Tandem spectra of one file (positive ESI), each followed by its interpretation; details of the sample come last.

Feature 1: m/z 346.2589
(312.2249, 21.7)
(311.2216, 96.5) = C18H31O4+
(293.2110, 49.3) = C18H29O3+
(275.2005, 34.6) = C18H27O2+
(211.1694, 100.0) = C13H23O2+
(193.1591, 67.7)
(175.1483, 31.3) = C13H19+
(155.1068, 35.4) = C9H15O2+
(127.1119, 40.4) = C8H15O+
(125.0963, 20.8) = C8H13O+
(123.0806, 19.9) = C8H11O+
(109.1013, 23.2) = C8H13+
(107.0856, 30.2) = C8H11+
(105.0699, 19.2) = C8H9+
-> Likely formula C18H32O5 ([M+NH4]+, ion C18H36NO5+). RT 3.5 min.

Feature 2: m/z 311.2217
(275.2003, 30.9) = C18H27O2+
(209.1175, 75.6) = C12H17O3+
(193.1588, 28.7) = C13H21O+
(155.1066, 33.1) = C9H15O2+
(133.1013, 27.4) = C10H13+
(127.1119, 45.6) = C8H15O+
(125.0963, 100.0) = C8H13O+
(123.0806, 40.0) = C8H11O+
(119.0857, 34.3) = C9H11+
(109.1012, 29.8) = C8H13+
(107.0855, 46.5) = C8H11+
(99.0442, 27.9) = C5H7O2+
(95.0855, 34.8) = C7H11+
(81.0700, 29.1) = C6H9+
-> The ion is C18H31O4+. RT 3.7 min.

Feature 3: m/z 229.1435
(229.1434, 100.0) = precursor
(195.1382, 73.9)
(175.1120, 23.8) = C12H15O+
(165.1275, 36.1) = C11H17O+
(149.0599, 24.2) = C9H9O2+
(147.1169, 75.6) = C11H15+
(137.0964, 25.6) = C9H13O+
(123.1171, 23.8) = C9H15+
(121.1014, 26.4) = C9H13+
(119.0857, 22.0) = C9H11+
(109.1013, 79.0) = C8H13+
(105.0699, 28.3) = C8H9+
(81.0700, 36.3) = C6H9+
(67.0545, 44.9) = C5H7+
-> The ion is C12H21O4+. RT 3.7 min.

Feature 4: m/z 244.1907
(227.1835, 15.6)
(226.1801, 100.0) = C13H24NO2+
(208.1699, 13.6) = C13H22NO+
(181.1589, 6.7) = C12H21O+
(180.1749, 34.1) = C12H22N+
(173.1326, 6.5) = C13H17+
(163.1481, 20.1) = C12H19+
(125.0963, 7.6) = C8H13O+
(121.1013, 8.7) = C9H13+
(107.0856, 9.5) = C8H11+
(97.1012, 6.1) = C7H13+
(95.0855, 12.0) = C7H11+
(83.0856, 11.4) = C6H11+
(81.0700, 14.9) = C6H9+
-> Likely formula C13H25NO3 ([M+H]+, ion C13H26NO3+). Class: Fatty Acyls. RT 3.8 min.
Structure candidates for C13H25NO3 [M+H]+, most likely first: 13-amino-13-oxotridecanoic acid, NC(=O)CCCCCCCCCCCC(=O)O (in silico) 0.21; something else 0.79

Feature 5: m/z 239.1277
(164.0788, 10.0)
(163.0753, 76.4) = C10H11O2+
(123.0441, 2.2)
(117.0910, 2.9)
(106.0369, 8.4)
(105.0335, 100.0) = C7H5O+
(60.0529, 3.1)
(59.0496, 84.8) = C3H7O+
(57.0339, 4.4) = C3H5O+
-> Likely formula C13H18O4 ([M+H]+, ion C13H19O4+). Class: Benzene and substituted derivatives. RT 3.9 min.
Structure candidates for C13H18O4 [M+H]+, most likely first: 1-(1-hydroxypropan-2-yloxy)propan-2-yl benzoate, CC(CO)OCC(C)OC(=O)c1ccccc1 0.05; 3-(3-hydroxypropoxy)propyl benzoate, O=C(OCCCOCCCO)c1ccccc1 0.04; 1-(2-hydroxypropoxy)propan-2-yl benzoate, CC(O)COCC(C)OC(=O)c1ccccc1 0.03; something else 0.88

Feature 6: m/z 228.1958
(193.1593, 34.7) = C13H21O+
(175.1484, 69.0) = C13H19+
(147.1169, 19.4) = C11H15+
(133.1014, 25.6) = C10H13+
(119.0858, 20.2) = C9H11+
(109.1013, 80.5) = C8H13+
(107.0857, 15.7) = C8H11+
(97.1012, 38.2) = C7H13+
(95.0855, 100.0) = C7H11+
(83.0856, 53.9) = C6H11+
(81.0700, 53.7) = C6H9+
(69.0702, 22.0) = C5H9+
(67.0545, 30.9) = C5H7+
(55.0547, 22.7) = C4H7+
-> The ion is C13H26NO2+. Class: Fatty Acyls. RT 4.0 min.

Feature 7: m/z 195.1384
(149.9615, 39.4)
(149.1326, 33.6) = C11H17+
(135.1170, 36.9) = C10H15+
(133.1015, 39.5) = C10H13+
(121.1013, 40.2) = C9H13+
(113.9639, 52.5)
(107.0855, 54.2) = C8H11+
(95.0855, 55.2) = C7H11+
(93.0699, 66.7) = C7H9+
(91.0542, 33.0) = C7H7+
(89.0597, 65.8)
(81.0700, 100.0) = C6H9+
(79.0543, 34.1) = C6H7+
(67.0545, 62.0) = C5H7+
-> The ion is C12H19O2+. RT 4.1 min.

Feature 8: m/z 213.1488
(159.1171, 26.2) = C12H15+
(149.1327, 42.8) = C11H17+
(135.1172, 26.8) = C10H15+
(121.1016, 26.1) = C9H13+
(107.0856, 39.3) = C8H11+
(97.0648, 31.9) = C6H9O+
(95.0855, 73.3) = C7H11+
(93.0699, 63.3) = C7H9+
(88.0758, 45.8)
(83.0857, 30.6) = C6H11+
(81.0700, 100.0) = C6H9+
(79.0545, 27.6) = C6H7+
(69.0703, 27.0) = C5H9+
(67.0546, 45.8) = C5H7+
-> The ion is C12H21O3+. RT 4.1 min.
Structure candidates for C12H22O4 [M+H-H2O]+, most likely first: Dodecanedioic acid, O=C(O)CCCCCCCCCCC(=O)O 0.13; something else 0.87

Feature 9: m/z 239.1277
(239.1268, 4.7) = precursor
(223.1328, 5.7)
(164.0790, 14.1)
(163.0754, 100.0) = C10H11O2+
(147.1172, 5.4) = C11H15+
(123.0807, 12.1) = C8H11O+
(106.0370, 6.8)
(105.0336, 97.4) = C7H5O+
(100.1120, 4.8)
(93.0697, 5.1) = C7H9+
(89.0597, 13.6) = C4H9O2+
(83.0856, 5.9) = C6H11+
(69.0702, 9.9) = C5H9+
(59.0496, 47.6) = C3H7O+
-> Likely formula C13H18O4 ([M+H]+, ion C13H19O4+). RT 4.1 min.
Structure candidates for C13H18O4 [M+H]+, most likely first: 2-[2-(2-methoxyethoxy)ethoxy]-1-phenylethanone, COCCOCCOCC(=O)c1ccccc1 0.14; 1-(2-hydroxypropoxy)propan-2-yl benzoate, CC(O)COCC(C)OC(=O)c1ccccc1 0.09; something else 0.77

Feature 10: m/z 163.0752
(163.0752, 19.3) = precursor
(140.0301, 17.3)
(139.9822, 20.8)
(124.0870, 5.9)
(116.9662, 7.5)
(113.9639, 8.3)
(105.0336, 100.0) = C7H5O+
(100.0244, 37.4)
(95.0489, 6.7) = C6H7O+
(89.0597, 7.2)
(83.0605, 5.3)
(82.0139, 5.8)
(62.9821, 5.6)
(57.0703, 5.5)
-> The ion is C10H11O2+. RT 4.4 min.
Structure candidates for C10H10O2 [M+H]+, most likely first: Allyl benzoate, C=CCOC(=O)c1ccccc1 0.30; Benzoylacetone, CC(=O)CC(=O)c1ccccc1 0.04; something else 0.66

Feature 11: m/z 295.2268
(279.2319, 17.1)
(177.1639, 100.0) = C13H21+
(158.9641, 32.3)
(149.1325, 24.6) = C11H17+
(135.1170, 22.2) = C10H15+
(123.0806, 19.1) = C8H11O+
(121.1013, 49.3) = C9H13+
(109.1012, 22.6) = C8H13+
(107.0856, 31.3) = C8H11+
(95.0855, 46.8) = C7H11+
(93.0699, 18.8) = C7H9+
(90.9766, 66.6)
(81.0700, 41.2) = C6H9+
(69.0702, 26.4) = C5H9+
-> Likely formula C18H30O3 ([M+H]+, ion C18H31O3+). RT 4.5 min.

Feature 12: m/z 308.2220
(293.8591, 4.4)
(291.2149, 9.2)
(290.2113, 35.3) = C18H28NO2+
(272.2013, 13.2) = C18H26NO+
(195.1216, 12.3)
(194.1179, 100.0) = C11H16NO2+
(176.1071, 8.6) = C11H14NO+
(150.1280, 4.1) = C10H16N+
(111.1171, 5.2) = C8H15+
(109.1014, 11.4) = C8H13+
(97.1015, 4.8) = C7H13+
(93.0699, 5.8) = C7H9+
(90.9766, 27.6)
(71.0858, 6.8) = C5H11+
-> The ion is C18H30NO3+. RT 5.6 min.

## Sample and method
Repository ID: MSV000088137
